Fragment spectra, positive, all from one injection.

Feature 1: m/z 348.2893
very strong (above 60% of base peak): 348.2894 [C22H38NO2+ precursor]. medium (5-25%): 55.0549 [C4H7+] / 69.0705 [C5H9+] / 190.1590 [C13H20N+] / 204.1747 [C14H22N+] / 250.1801 [C15H24NO2+] / 276.1956 [C17H26NO2+] / 290.2111. weak (below 5%): 88.0399 [C3H6NO2+] / 93.0703 [C7H9+] / 97.0652 [C6H9O+] / 97.1016 [C7H13+] / 107.0859 [C8H11+] / 133.1013 [C10H13+] / 135.1168 [C10H15+] / 147.1169 [C11H15+] / 163.1482 [C12H19+] / 175.1484 [C13H19+] / 217.1949 [C16H25+] / 233.2135 [C16H27N+•] / 252.1958 [C15H26NO2+] / 318.2429 [C20H32NO2+].
Identity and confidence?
Composition C22H38NO2+; not identified further. Retention 5.7 min.

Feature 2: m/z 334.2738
very strong (above 60% of base peak): 334.2738 [C21H36NO2+ precursor]. medium (5-25%): 55.0549 [C4H7+] / 69.0705 [C5H9+] / 190.1591 [C13H20N+] / 204.1747 [C14H22N+] / 262.1801 [C16H24NO2+] / 276.1959 [C17H26NO2+]. weak (below 5%): 97.1015 [C7H13+] / 101.0601 [C5H9O2+] / 107.0859 [C8H11+] / 112.1124 [C7H14N+] / 133.1013 [C10H13+] / 135.1170 [C10H15+] / 147.1168 [C11H15+] / 163.1481 [C12H19+] / 175.1484 [C13H19+] / 217.1952 [C16H25+] / 233.2139 [C16H27N+•] / 236.1645 [C14H22NO2+] / 238.1804 [C14H24NO2+] / 250.1801 [C15H24NO2+] / 304.2271 [C19H30NO2+].
Annotation?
Composition C21H36NO2+; not identified further. Retention 5.7 min.

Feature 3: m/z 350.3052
very strong (above 60% of base peak): 350.3048 [C22H40NO2+ precursor]. medium (5-25%): 69.0705 [C5H9+] / 192.1746 [C13H22N+] / 206.1904 [C14H24N+] / 219.2111 [C16H27+] / 250.1801 [C15H24NO2+] / 252.1958 [C15H26NO2+] / 264.1958 [C16H26NO2+] / 278.2110 / 292.2271 [C18H30NO2+] / 320.2580. weak (below 5%): 57.0705 [C4H9+] / 107.0858 [C8H11+] / 115.0755 [C6H11O2+] / 121.1013 [C9H13+] / 135.1170 [C10H15+] / 138.1276 [C9H16N+] / 164.1428 [C11H18N+] / 178.1590 [C12H20N+] / 234.2213 [C16H28N+] / 236.2366 / 240.1955 [C14H26NO2+].
Which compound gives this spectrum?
C22H40NO2+; most likely C22H39NO2 as [M+H]+. No structure assigned. Retention 5.8 min.

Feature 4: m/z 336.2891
very strong (above 60% of base peak): 336.2896 [C21H38NO2+ precursor]. medium (5-25%): 69.0705 [C5H9+] / 178.1590 [C12H20N+] / 192.1747 [C13H22N+] / 206.1901 [C14H24N+] / 236.1644 [C14H22NO2+] / 238.1802 [C14H24NO2+] / 250.1800 [C15H24NO2+] / 264.1959 [C16H26NO2+] / 278.2114 [C17H28NO2+] / 306.2427 [C19H32NO2+]. weak (below 5%): 55.0549 [C4H7+] / 57.0706 [C4H9+] / 84.0812 [C5H10N+] / 101.0602 [C5H9O2+] / 107.0858 [C8H11+] / 121.1014 [C9H13+] / 135.1168 [C10H15+] / 164.1434 [C11H18N+] / 219.2109 [C16H27+] / 226.1802 [C13H24NO2+] / 252.1955.
Which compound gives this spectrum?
Composition C21H38NO2+; not identified further. Retention 5.8 min.

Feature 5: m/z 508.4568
very strong (above 60% of base peak): 74.0970 / 89.0602. strong (25-60%): 57.0706 [C4H9+] / 71.0861 [C5H11+] / 85.1014 [C6H13+]. medium (5-25%): 52.0326 / 69.0706 [C5H9+] / 73.0654 [C4H9O+] / 80.9641 / 83.0861 [C6H11+] / 87.0439 [C4H7O2+] / 90.0634 / 101.0966 [C6H13O+] / 117.0905 [C6H13O2+] / 133.0861 / 145.1223 [C8H17O2+] / 177.1109 / 303.3403 / 508.4592 [C28H62NO6+ precursor]. weak (below 5%): 58.0741 / 241.9294.
Identity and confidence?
Composition C28H62NO6+; not identified further. Retention 5.8 min.

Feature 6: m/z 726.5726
very strong (above 60% of base peak): 89.0602. strong (25-60%): 133.0860. medium (5-25%): 55.0550 [C4H7+] / 57.0705 [C4H9+] / 67.0550 [C5H7+] / 69.0705 [C5H9+] / 71.0862 [C5H11+] / 73.0654 [C4H9O+] / 74.0970 / 81.0705 [C6H9+] / 83.0861 [C6H11+] / 87.0447 [C4H7O2+] / 95.0858 [C7H11+] / 97.1015 [C7H13+] / 109.1016 [C8H13+] / 111.1172 [C8H15+] / 177.1119. weak (below 5%): 85.1018 [C6H13+].
Identity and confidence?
Composition C38H80NO11+; not identified further. Retention 5.8 min.

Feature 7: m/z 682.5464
very strong (above 60% of base peak): 89.0602. strong (25-60%): 74.0970 / 133.0860. medium (5-25%): 55.0549 [C4H7+] / 57.0705 [C4H9+] / 67.0549 [C5H7+] / 69.0705 [C5H9+] / 71.0861 [C5H11+] / 73.0655 [C4H9O+] / 81.0704 [C6H9+] / 83.0860 [C6H11+] / 85.1018 [C6H13+] / 87.0444 [C4H7O2+] / 95.0859 [C7H11+] / 97.1016 [C7H13+] / 109.1017 [C8H13+] / 111.1171 [C8H15+] / 177.1119. weak (below 5%): 117.0914 [C6H13O2+] / 125.1322 [C9H17+].
Identity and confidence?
Composition C36H76NO10+; not identified further. Retention 5.8 min.

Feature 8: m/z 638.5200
very strong (above 60% of base peak): 74.0970 / 89.0602. medium (5-25%): 55.0548 [C4H7+] / 57.0706 [C4H9+] / 69.0705 [C5H9+] / 71.0862 [C5H11+] / 81.0703 [C6H9+] / 83.0860 [C6H11+] / 97.1016 [C7H13+] / 111.1170 [C8H15+] / 133.0859 / 177.1117. weak (below 5%): 85.1016 [C6H13+] / 87.0444 [C4H7O2+] / 95.0858 [C7H11+] / 109.1016 [C8H13+] / 303.3240.
Best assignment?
Composition C34H72NO9+; not identified further. Class: Organooxygen compounds. Retention 5.8 min.

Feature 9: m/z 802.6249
very strong (above 60% of base peak): 57.0705 [C4H9+] / 71.0861 [C5H11+] / 85.1016 [C6H13+]. strong (25-60%): 59.0498 [C3H7O+] / 74.0970 / 89.0601 [C4H9O2+]. medium (5-25%): 71.0404 / 87.0446 [C4H7O2+] / 99.1171 [C7H15+] / 113.1331 [C8H17+] / 117.0913 [C6H13O2+] / 133.0861 [C6H13O3+] / 183.2099 / 219.0500 [C8H11O7+] / 219.0733 / 642.8450.
Identity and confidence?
Composition C41H88NO13+; not identified further. Class: Organooxygen compounds. Retention 5.8 min.

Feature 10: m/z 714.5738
very strong (above 60% of base peak): 57.0706 [C4H9+] / 71.0861 [C5H11+] / 85.1017 [C6H13+]. strong (25-60%): 59.0498 [C3H7O+] / 74.0970 / 89.0602. medium (5-25%): 99.1171 [C7H15+] / 117.0915 [C6H13O2+] / 133.0858 / 303.3185. weak (below 5%): 113.1327 [C8H17+] / 127.1485 [C9H19+] / 183.2104 [C13H27+].
Best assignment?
Composition C37H80NO11+; not identified further. Retention 5.8 min.

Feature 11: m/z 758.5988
very strong (above 60% of base peak): 57.0706 [C4H9+] / 71.0861 [C5H11+]. strong (25-60%): 59.0498 [C3H7O+] / 74.0971 / 85.1017 [C6H13+] / 89.0602 [C4H9O2+]. medium (5-25%): 87.0445 [C4H7O2+] / 99.1171 [C7H15+] / 117.0910 [C6H13O2+] / 133.0858 [C6H13O3+] / 183.2117 [C13H27+] / 219.0567. weak (below 5%): 226.1473 / 327.2030 [C14H31O8+] / 349.9439.
Annotation?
Composition C39H84NO12+; not identified further. Class: Organooxygen compounds. Retention 5.8 min.

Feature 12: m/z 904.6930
very strong (above 60% of base peak): 89.0602 [C4H9O2+]. strong (25-60%): 71.0862 [C5H11+] / 74.0970 / 85.1017 [C6H13+] / 217.0332. medium (5-25%): 73.0654 [C4H9O+] / 83.0865 [C6H11+] / 87.0445 [C4H7O2+] / 99.1172 [C7H15+] / 101.0966 [C6H13O+] / 117.0914 [C6H13O2+] / 133.0862 [C6H13O3+] / 145.1224 [C8H17O2+] / 177.1124 [C8H17O4+] / 303.3150 / 303.3511. weak (below 5%): 69.0707 [C5H9+] / 115.0757 [C6H11O2+] / 302.3450.
Which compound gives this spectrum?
Composition C46H98NO15+; not identified further. Retention 5.9 min.

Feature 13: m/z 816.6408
very strong (above 60% of base peak): 89.0602 [C4H9O2+]. strong (25-60%): 57.0706 [C4H9+] / 71.0862 [C5H11+]. medium (5-25%): 69.0706 [C5H9+] / 73.0654 [C4H9O+] / 83.0861 [C6H11+] / 85.1017 [C6H13+] / 87.0446 [C4H7O2+] / 101.0965 [C6H13O+] / 117.0913 [C6H13O2+] / 133.0860 [C6H13O3+] / 145.1223 [C8H17O2+] / 177.1124 [C8H17O4+]. weak (below 5%): 74.0970 / 97.1014 [C7H13+].
Identity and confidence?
C42H90NO13+; most likely C42H86O13 as [M+NH4]+. No structure assigned. Retention 5.9 min.
Possible structures for C42H86O13 [M+NH4]+ (probability): 0.49 CCCCCCCCCCCCCCCCCCOCCOCCOCCOCCOCCOCCOCCOCCOCCOCCOCCOCCO; 0.51 not listed

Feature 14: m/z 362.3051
very strong (above 60% of base peak): 362.3052 [C23H40NO2+ precursor]. medium (5-25%): 55.0550 [C4H7+] / 69.0705 [C5H9+] / 204.1747 [C14H22N+] / 218.1898 / 232.2062 [C16H26N+] / 290.2117 [C18H28NO2+] / 332.2587 [C21H34NO2+]. weak (below 5%): 83.0860 [C6H11+] / 97.1016 [C7H13+] / 107.0860 [C8H11+] / 133.1014 [C10H13+] / 135.1170 [C10H15+] / 147.1169 [C11H15+] / 161.1328 [C12H17+] / 236.1643 [C14H22NO2+] / 250.1801 [C15H24NO2+] / 262.1805 [C16H24NO2+] / 264.1953 / 276.1965 [C17H26NO2+] / 303.3257 / 304.2282 [C19H30NO2+].
Which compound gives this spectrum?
Composition C23H40NO2+; not identified further. Retention 5.9 min.

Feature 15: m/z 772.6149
very strong (above 60% of base peak): 57.0705 [C4H9+] / 71.0862 [C5H11+]. strong (25-60%): 59.0498 [C3H7O+] / 74.0970 / 85.1017 [C6H13+] / 89.0602 [C4H9O2+]. medium (5-25%): 83.0861 [C6H11+] / 87.0442 [C4H7O2+] / 99.1173 [C7H15+] / 101.0961 [C6H13O+] / 113.1327 [C8H17+] / 117.0911 [C6H13O2+] / 133.0855 [C6H13O3+] / 303.3179. weak (below 5%): 69.0705 [C5H9+] / 127.1487 [C9H19+].
Annotation?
Composition C40H86NO12+; not identified further. Retention 5.9 min.

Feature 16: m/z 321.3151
very strong (above 60% of base peak): 69.0705 [C5H9+] / 81.0705 [C6H9+] / 83.0861 [C6H11+] / 95.0860 [C7H11+] / 97.1017 [C7H13+] / 321.3152 [C22H41O+ precursor]. strong (25-60%): 55.0549 [C4H7+] / 57.0706 [C4H9+] / 67.0549 [C5H7+] / 71.0861 [C5H11+] / 109.1015 [C8H13+] / 111.1171 [C8H15+] / 121.1013 [C9H13+] / 135.1169 [C10H15+] / 303.3055 [C22H39+]. medium (5-25%): 85.1017 [C6H13+] / 93.0703 [C7H9+] / 97.0654 [C6H9O+] / 107.0857 [C8H11+] / 123.1169 [C9H15+] / 149.1323 [C11H17+] / 163.1479 [C12H19+].
Annotation?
Composition C22H41O+; not identified further. Retention 6.1 min.

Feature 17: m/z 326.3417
very strong (above 60% of base peak): 326.3414 [C21H44NO+ precursor]. strong (25-60%): 57.0706 [C4H9+] / 102.0918 [C5H12NO+]. medium (5-25%): 60.0452 [C2H6NO+] / 71.0862 [C5H11+] / 85.1017 [C6H13+]. weak (below 5%): 178.1580 / 303.3176.
What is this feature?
C21H44NO+; most likely C21H43NO as [M+H]+. No structure assigned. Retention 6.1 min.
Possible structures for C21H43NO [M+H]+ (probability): 0.11 CCCCCCCCCCCCCCCCNC(=O)CC(C)C (in silico); 0.89 not listed

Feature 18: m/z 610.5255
very strong (above 60% of base peak): 57.0706 [C4H9+] / 59.0499 [C3H7O+] / 71.0862 [C5H11+] / 85.1017 [C6H13+]. medium (5-25%): 57.0342 [C3H5O+] / 74.0968 / 99.1174 [C7H15+] / 117.0914 [C6H13O2+] / 303.3220. weak (below 5%): 97.1021 [C7H13+] / 279.1667 / 312.3801 / 497.3289.
Identity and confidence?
Composition C33H72NO8+; not identified further. Retention 6.2 min.

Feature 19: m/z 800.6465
very strong (above 60% of base peak): 57.0705 [C4H9+] / 71.0861 [C5H11+]. strong (25-60%): 59.0498 [C3H7O+] / 74.0970 / 85.1017 [C6H13+] / 89.0602 / 217.0379. medium (5-25%): 73.0653 [C4H9O+] / 83.0859 [C6H11+] / 97.1012 [C7H13+] / 101.0961 [C6H13O+] / 117.0910 [C6H13O2+] / 133.0858 / 789.1469. weak (below 5%): 74.9714 / 214.2161.
Which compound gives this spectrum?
Composition C42H90NO12+; not identified further. Retention 6.3 min.

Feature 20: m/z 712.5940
very strong (above 60% of base peak): 57.0706 [C4H9+] / 59.0498 [C3H7O+] / 71.0862 [C5H11+]. strong (25-60%): 74.0971 / 85.1017 [C6H13+]. medium (5-25%): 57.0341 [C3H5O+] / 74.0930 / 89.0601 / 97.1021 [C7H13+] / 99.1170 [C7H15+] / 117.0910 [C6H13O2+] / 156.1180 / 303.3140 / 303.3535 / 332.2586 [C21H34NO2+] / 513.3908. weak (below 5%): 80.9095 / 102.0674 / 197.8981 / 297.1579.
Annotation?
Composition C38H82NO10+; not identified further. Class: Organooxygen compounds. Retention 6.3 min.

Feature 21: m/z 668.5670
very strong (above 60% of base peak): 57.0706 [C4H9+] / 59.0498 [C3H7O+] / 71.0861 [C5H11+] / 85.1017 [C6H13+]. strong (25-60%): 74.0969. medium (5-25%): 78.9418 / 83.0861 [C6H11+] / 89.0602 / 97.1020 [C7H13+] / 99.1176 [C7H15+] / 103.0759 [C5H11O2+] / 113.1330 [C8H17+] / 117.0912 [C6H13O2+] / 117.1003 / 189.2418 / 303.3058 [C22H39+] / 303.3477 / 451.3270. weak (below 5%): 80.8895.
Which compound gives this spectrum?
Composition C36H78NO9+; not identified further. Retention 6.3 min.

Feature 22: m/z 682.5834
very strong (above 60% of base peak): 57.0706 [C4H9+] / 59.0498 [C3H7O+] / 71.0862 [C5H11+] / 85.1015 [C6H13+]. medium (5-25%): 57.0341 [C3H5O+] / 74.0970 / 97.1013 [C7H13+] / 113.1326 [C8H17+] / 117.0910 [C6H13O2+] / 121.9028 / 188.9630 / 230.0450 / 251.2814 / 303.3094 / 303.3466.
Identity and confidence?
C37H80NO9+; most likely C37H76O9 as [M+NH4]+. No structure assigned. Retention 6.5 min.
Possible structures for C37H76O9 [M+NH4]+ (probability): 0.13 CCCCCCCCCCCCCOCC(C)OCC(C)OCC(C)OCC(C)OCC(C)OCC(C)OCC(C)OCC(C)O (in silico); 0.06 CCCCCCCCCCCCCCCOCC(C)OCC(C)OCC(C)OCC(C)OCC(C)OCC(C)OCCOCCO; 0.81 not listed

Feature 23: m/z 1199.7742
very strong (above 60% of base peak): 1199.7725 [C73H108NaO12+ precursor]. strong (25-60%): 219.1744 [C15H23O+ from *Cc1cc(C(C)(C)C)c(O)c(C(C)(C)C)c1]. medium (5-25%): 921.5829. weak (below 5%): 203.1436 [C14H19O+] / 303.3346.
Annotation?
Antioxidant 1010, CC(C)(C)c1cc(CCC(=O)OCC(COC(=O)CCc2cc(C(C)(C)C)c(O)c(C(C)(C)C)c2)(COC(=O)CCc2cc(C(C)(C)C)c(O)c(C(C)(C)C)c2)COC(=O)CCc2cc(C(C)(C)C)c(O)c(C(C)(C)C)c2)cc(C(C)(C)C)c1O; C73H108O12, [M+Na]+. No standard was run. Retention 6.6 min.
Possible structures for C73H108O12 [M+Na]+ (probability): 0.92 Antioxidant 1010, CC(C)(C)c1cc(CCC(=O)OCC(COC(=O)CCc2cc(C(C)(C)C)c(O)c(C(C)(C)C)c2)(COC(=O)CCc2cc(C(C)(C)C)c(O)c(C(C)(C)C)c2)COC(=O)CCc2cc(C(C)(C)C)c(O)c(C(C)(C)C)c2)cc(C(C)(C)C)c1O; 0.08 not listed

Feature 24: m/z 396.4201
very strong (above 60% of base peak): 396.4201 [C26H54NO+ precursor]. strong (25-60%): 57.0706 [C4H9+]. medium (5-25%): 69.0706 [C5H9+] / 71.0861 [C5H11+] / 85.1017 [C6H13+] / 144.1384 [C8H18NO+] / 217.1762. weak (below 5%): 55.0547 [C4H7+] / 60.0449 [C2H6NO+] / 67.0551 [C5H7+] / 74.0606 [C3H8NO+] / 84.0812 [C5H10N+] / 107.1232 / 111.1168 [C8H15+] / 126.1277 [C8H16N+] / 217.1505 / 274.1292 / 303.3217 / 378.4085.
Which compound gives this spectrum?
Composition C26H54NO+; not identified further. Retention 7.3 min.

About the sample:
Source: Staphylococcus
MS platform: Q Exactive HF
Preparation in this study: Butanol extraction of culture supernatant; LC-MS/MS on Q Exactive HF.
This injection: medium: BM
Project: Staphylococcus epidermidis antimicrobial peptides and heterologous BGC knockout
